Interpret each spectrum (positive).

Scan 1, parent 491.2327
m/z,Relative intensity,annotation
86.0975,22,C5H12N+
104.0527,14,C4H10NS+
116.0701,8,C5H10NO2+
120.0808,24,C8H10N+
145.0615,15,C5H9N2O3+
201.1066,30,C9H17N2OS+
213.1240,9,C10H17N2O3+
213.1656,8,
217.1317,15,
229.0993,29,
229.1540,10,C11H21N2O3+
245.1303,11,
263.1396,20,C14H19N2O3+
360.1963,13,
376.1679,41,
377.1760,9,C21H29O4S+
489.2600,10,
491.2322,100,precursor
-> Ion C24H35N4O5S+, likely [M+H]+ of C24H34N4O5S; structure open. Class: Polypeptides. RT 200 s.
Candidates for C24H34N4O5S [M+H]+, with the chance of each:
0.22 CSCCC(N)C(=O)N1CCCC1C(=O)NC(Cc1ccccc1)C(=O)N1CCCC1C(=O)O (in silico)
0.78 other

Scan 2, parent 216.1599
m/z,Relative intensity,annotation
85.0663,7,C5H9O+
86.0955,54,C5H12N+
118.0858,8,C5H12NO2+
132.0765,5,
132.1020,100,C6H14NO2+
138.0412,6,
170.1555,6,C10H20NO+
183.1247,5,
194.1550,5,
198.1484,5,C11H20NO2+
216.1615,25,precursor
-> Ion C11H22NO3+, likely [M+H]+ of C11H21NO3; structure open. Class: Carboxylic acids and derivatives. RT 237 s.

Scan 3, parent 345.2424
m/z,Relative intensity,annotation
135.1172,7,C10H15+
145.1016,8,C11H13+
147.1188,16,C11H15+
157.1008,7,C12H13+
159.1201,9,
161.1335,9,C12H17+
173.1328,7,C13H17+
211.1484,8,C16H19+
217.1219,9,C14H17O2+
253.1945,29,C19H25+
254.1985,8,
271.2024,12,
299.2383,10,C21H31O+
309.2193,12,C22H29O+
315.2319,13,C21H31O2+
327.2318,100,C22H31O2+
328.2353,28,
345.2428,96,precursor
-> Composition C22H33O3+; not identified further. RT 261 s.

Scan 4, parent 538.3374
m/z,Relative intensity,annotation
130.0511,13,C5H8NO3+
130.0891,11,
145.1034,8,
148.0620,43,C5H10NO4+
173.1359,8,
319.2474,16,C17H35O5+
337.2545,23,
355.2665,9,C24H35O2+
483.3496,8,
484.3116,19,C29H42NO5+
501.3618,9,
502.3150,100,C29H44NO6+
503.3248,20,
520.3296,15,C29H46NO7+
536.2359,9,
536.2845,11,
536.3422,11,
536.3874,8,
-> Composition C29H48NO8+; not identified further. Class: Steroids and steroid derivatives. RT 261 s.

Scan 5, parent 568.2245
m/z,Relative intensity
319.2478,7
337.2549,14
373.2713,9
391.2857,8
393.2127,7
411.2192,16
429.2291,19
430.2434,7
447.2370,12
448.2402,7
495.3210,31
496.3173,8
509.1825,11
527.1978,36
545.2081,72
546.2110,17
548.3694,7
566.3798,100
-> No confident match or formula. RT 282 s.

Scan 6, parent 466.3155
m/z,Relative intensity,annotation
159.1188,19,C12H15+
239.1880,11,
319.2402,18,C24H31+
337.2524,35,C24H33O+
355.2650,28,C24H35O2+
356.2636,15,
373.2703,11,
410.7652,11,
412.2856,100,C26H38NO3+
413.2843,27,
419.2628,26,
429.2361,22,
430.2961,73,C26H40NO4+
431.3025,20,
447.2381,28,
448.3069,18,C26H42NO5+
449.3102,14,
466.3139,32,precursor
-> Composition C26H44NO6+; not identified further. Class: Steroids and steroid derivatives. RT 300 s.

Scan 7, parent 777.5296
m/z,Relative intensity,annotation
145.1013,5,C11H13+
159.1205,5,
171.1158,5,C13H15+
253.1912,5,
333.2124,5,
335.2388,7,C24H31O+
353.2473,61,C24H33O2+
354.2536,14,
355.2568,11,
367.2109,4,C20H31O6+
371.2586,100,C24H35O3+
372.2608,32,
373.2680,5,
374.2800,5,
375.2131,5,C29H27+
389.2713,59,C24H37O4+
390.2673,10,
407.2777,4,
-> Ion formula probably C48H73O8+. Class: Steroids and steroid derivatives. RT 321 s.

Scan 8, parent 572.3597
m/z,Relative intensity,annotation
136.0752,40,C8H10NO+
165.0551,32,C9H9O3+
171.1179,15,C13H15+
182.0809,72,C9H12NO3+
199.1519,17,
209.1314,20,C16H17+
264.1278,27,
319.2440,34,C24H31+
337.2517,34,C24H33O+
338.2562,35,C16H36NO6+
518.3253,100,C33H44NO4+
519.3301,29,
536.3361,91,C33H46NO5+
537.3368,23,
538.3378,15,
554.3575,25,
555.3544,24,
572.3569,49,precursor
-> Formula C33H49NO7, ion [M+H]+. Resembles Tyr-CA (c1cc(O)ccc1CC(NC(=O)CCC(C)C1CCC2C3C(O)CC4CC(O)CCC4(C)C3CC(O)C12C)C(=O)O) but not peak for peak; possibly an isomer. The isomer Tyr-aMCA (CC(CCC(=O)NC(Cc1ccc(O)cc1)C(=O)O)C1CCC2C3C(O)C(O)C4CC(O)CCC4(C)C3CCC12C) fits about as well. RT 322 s.

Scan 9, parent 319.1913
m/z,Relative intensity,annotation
150.0976,12,
165.0919,100,C10H13O2+
175.1131,12,C12H15O+
177.0923,44,C11H13O2+
191.1623,17,
192.1151,18,
203.1079,56,C13H15O2+
243.1368,16,C16H19O2+
245.1587,22,
273.1844,15,C18H25O2+
291.1635,13,
299.1822,13,
299.2374,14,
301.1509,17,
301.1811,88,C19H25O3+
301.2234,17,
302.1901,17,
319.1923,72,precursor
-> Composition C19H27O4+; not identified further. RT 331 s.

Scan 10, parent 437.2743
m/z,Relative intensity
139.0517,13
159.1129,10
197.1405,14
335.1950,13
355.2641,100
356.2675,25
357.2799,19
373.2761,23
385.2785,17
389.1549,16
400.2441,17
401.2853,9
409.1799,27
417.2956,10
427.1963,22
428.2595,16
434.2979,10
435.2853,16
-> No confident match or formula. RT 343 s.

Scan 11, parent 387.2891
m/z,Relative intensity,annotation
133.1008,20,C10H13+
145.1014,18,C11H13+
147.1190,11,
159.1177,10,C12H15+
171.1172,10,C13H15+
177.1322,10,
185.1354,16,
201.1644,12,C15H21+
239.1796,17,C18H23+
335.2394,14,C24H31O+
353.2448,47,C24H33O2+
354.2529,12,
355.2621,32,C24H35O2+
369.2788,100,C25H37O2+
370.2829,32,
371.2599,46,C24H35O3+
373.2721,11,C24H37O3+
387.2915,36,precursor
-> Composition C25H39O3+; not identified further. Class: Steroids and steroid derivatives. RT 365 s.

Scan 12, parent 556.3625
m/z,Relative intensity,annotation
120.0813,27,C8H10N+
159.1167,9,C12H15+
166.0879,58,C9H12NO2+
209.1323,8,C16H17+
213.1635,14,C16H21+
223.1505,8,C17H19+
227.1417,18,C16H19O+
263.1822,8,
319.2408,18,C24H31+
337.2530,50,C24H33O+
338.2567,19,
502.3308,100,C33H44NO3+
503.3362,20,
520.3395,69,C33H46NO4+
521.3401,20,
538.3527,52,
539.3539,9,
556.3610,29,precursor
-> Level 3: C33H49NO6 | [M+H]+ | Phe-CA or isomer | C(CC(=O)NC(Cc1ccccc1)C(=O)O)C(C)C1CCC2C3C(O)CC4CC(O)CCC4(C)C3CC(O)C12C The isomer Phe-gMCA (CC(CCC(=O)NC(Cc1ccccc1)C(=O)O)C1CCC2C3C(O)C(O)C4CC(O)CCC4(C)C3CCC12C) fits about as well. RT 370 s.

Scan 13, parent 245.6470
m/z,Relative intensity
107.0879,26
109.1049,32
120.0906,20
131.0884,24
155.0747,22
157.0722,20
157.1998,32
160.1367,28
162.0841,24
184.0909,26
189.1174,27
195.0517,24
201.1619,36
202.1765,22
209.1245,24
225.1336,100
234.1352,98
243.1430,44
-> No confident match or formula. RT 402 s.

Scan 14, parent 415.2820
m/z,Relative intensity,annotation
81.0707,3,C6H9+
119.0856,9,C9H11+
149.1350,3,
161.1332,4,C12H17+
175.1521,3,
195.1413,3,
247.1712,2,C16H23O2+
261.1862,3,
321.2594,3,
339.2684,3,
357.2793,42,
358.2827,13,
359.2838,4,
373.2675,3,
375.2821,6,
395.2263,3,
413.2660,11,
415.2810,100,precursor
-> Level 3: C24H40O4 | [M+Na]+ | Deoxycholic acid or isomer | CC(CCC(=O)O)C1CCC2C3CCC4CC(O)CCC4(C)C3CC(O)C12C. (Lipids and lipid-like molecules / Steroids and steroid derivatives). RT 405 s.

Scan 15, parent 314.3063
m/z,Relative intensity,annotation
82.0739,9,
105.0285,11,
107.0887,10,
109.1045,10,
123.0607,8,
135.1199,10,
159.1138,8,
177.1529,9,
179.1430,11,
185.1567,9,
194.0287,9,
277.6918,8,
278.2914,23,
296.2946,100,C19H38NO+
297.3035,27,
303.6954,11,
308.1142,11,
312.2903,28,
-> Composition C19H40NO2+; not identified further. RT 435 s.

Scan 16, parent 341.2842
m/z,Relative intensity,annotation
120.0904,10,
133.1003,13,C10H13+
135.1153,17,
145.1023,16,C11H13+
161.1324,13,C12H17+
165.1300,14,
175.1514,11,
201.1639,15,C15H21+
213.1632,46,C16H21+
227.1809,14,C17H23+
229.1928,12,
230.1943,15,
239.1841,11,
281.2251,11,C21H29+
323.2737,92,C24H35+
324.2739,37,
339.2861,25,
341.2858,100,precursor
-> Composition C24H37O+; not identified further. RT 485 s.

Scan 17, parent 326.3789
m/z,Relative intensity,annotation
184.2060,1,C12H26N+
186.2229,12,C12H28N+
187.2286,1,
326.3785,100,precursor
-> [M]+ of C22H48N: Didecyl-dimethylammonium, CCCCCCCCCC[N+](C)(C)CCCCCCCCCC, or an isomer much like it. Class: Organonitrogen compounds. RT 525 s.
Candidates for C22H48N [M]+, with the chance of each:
0.96 Didecyl-dimethylammonium, CCCCCCCCCC[N+](C)(C)CCCCCCCCCC
0.04 other

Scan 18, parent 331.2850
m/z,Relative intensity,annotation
81.0735,12,
83.0872,15,C6H11+
93.0658,18,
95.0847,46,C7H11+
109.1001,19,C8H13+
111.1166,20,C8H15+
115.0548,12,
175.1485,16,C13H19+
176.1637,12,
205.1575,11,
215.1737,20,
237.1653,14,
239.2368,100,C16H31O+
240.2454,54,
257.2452,23,
262.2718,12,
313.2748,71,C19H37O3+
329.2472,55,
-> Composition C19H39O4+; not identified further. RT 575 s.

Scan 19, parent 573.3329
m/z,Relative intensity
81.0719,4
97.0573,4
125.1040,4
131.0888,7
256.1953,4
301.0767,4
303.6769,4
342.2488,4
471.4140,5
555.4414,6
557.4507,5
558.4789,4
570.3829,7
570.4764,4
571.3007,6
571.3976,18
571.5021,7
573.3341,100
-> Unassigned. RT 579 s.

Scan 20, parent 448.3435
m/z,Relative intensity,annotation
95.0871,13,C7H11+
119.0502,13,C8H7O+
123.0467,12,
136.0761,100,C8H10NO+
142.9282,10,
155.0107,15,
165.0528,35,
165.0943,22,
166.0585,11,
182.0833,88,C9H12NO3+
183.0432,14,C12H7O2+
247.2065,8,C17H27O+
291.2832,10,
324.7786,9,
345.2866,12,
360.3021,8,
446.3170,8,
448.3483,36,precursor
-> Composition C27H46NO4+; not identified further. Class: Carboxylic acids and derivatives. RT 597 s.

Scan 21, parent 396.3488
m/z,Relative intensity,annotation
86.0960,59,C5H12N+
87.0998,8,
132.1030,100,C6H14NO2+
133.1038,11,
135.1177,8,C10H15+
205.8703,10,
219.1157,10,
246.2786,10,
247.2265,10,C14H31O3+
263.2407,9,
311.7491,10,
350.3378,21,
369.2063,10,
372.2095,8,
379.1734,13,
379.3334,17,
394.3531,10,
396.3488,87,precursor
-> Composition C24H46NO3+; not identified further. Class: Carboxylic acids and derivatives. RT 632 s.

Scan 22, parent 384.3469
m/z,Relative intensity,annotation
81.0686,11,C6H9+
85.1009,10,C6H13+
118.0867,100,C5H12NO2+
125.1002,9,
127.1138,15,
132.1059,9,
133.0643,12,C9H9O+
184.8910,14,
259.1671,9,
271.1626,11,
314.7220,10,
337.3058,10,
338.2513,10,
363.2029,11,
382.2501,11,
382.3267,10,
382.4315,11,
384.3429,45,
-> Composition C23H46NO3+; not identified further. Class: Carboxylic acids and derivatives. RT 651 s.
Candidates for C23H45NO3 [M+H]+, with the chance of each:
0.07 N-Stearoyl valine, CCCCCCCCCCCCCCCCCC(=O)NC(C(=O)O)C(C)C
0.03 2-(octadecanoylamino)pentanoic acid, CCCCCCCCCCCCCCCCCC(=O)NC(CCC)C(=O)O
0.90 other

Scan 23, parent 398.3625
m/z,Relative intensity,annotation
81.0685,4,C6H9+
86.0967,91,C5H12N+
95.1093,8,
126.0342,5,
132.1030,100,C6H14NO2+
133.0863,8,
133.1102,8,
151.1080,5,
179.1435,4,C12H19O+
214.1211,5,
269.0660,6,
285.2607,6,C21H33+
309.2639,4,
352.3519,8,
364.3313,4,
380.3289,7,
396.3475,10,
398.3649,50,precursor
-> Ion C24H48NO3+, likely [M+H]+ of C24H47NO3; structure open. Class: Carboxylic acids and derivatives. RT 667 s.
Candidates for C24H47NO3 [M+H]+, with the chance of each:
0.34 4-methyl-2-(octadecanoylamino)pentanoic acid, CCCCCCCCCCCCCCCCCC(=O)NC(CC(C)C)C(=O)O
0.05 3-methyl-2-(octadecanoylamino)pentanoic acid, CCCCCCCCCCCCCCCCCC(=O)NC(C(=O)O)C(C)CC
0.61 other

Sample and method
Organism or sample type: Mus musculus
Mass spectrometer: maXis
Preparation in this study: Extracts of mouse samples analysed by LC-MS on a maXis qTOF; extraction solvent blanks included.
Model: STAM
Genotype: Cd8a knockout
Data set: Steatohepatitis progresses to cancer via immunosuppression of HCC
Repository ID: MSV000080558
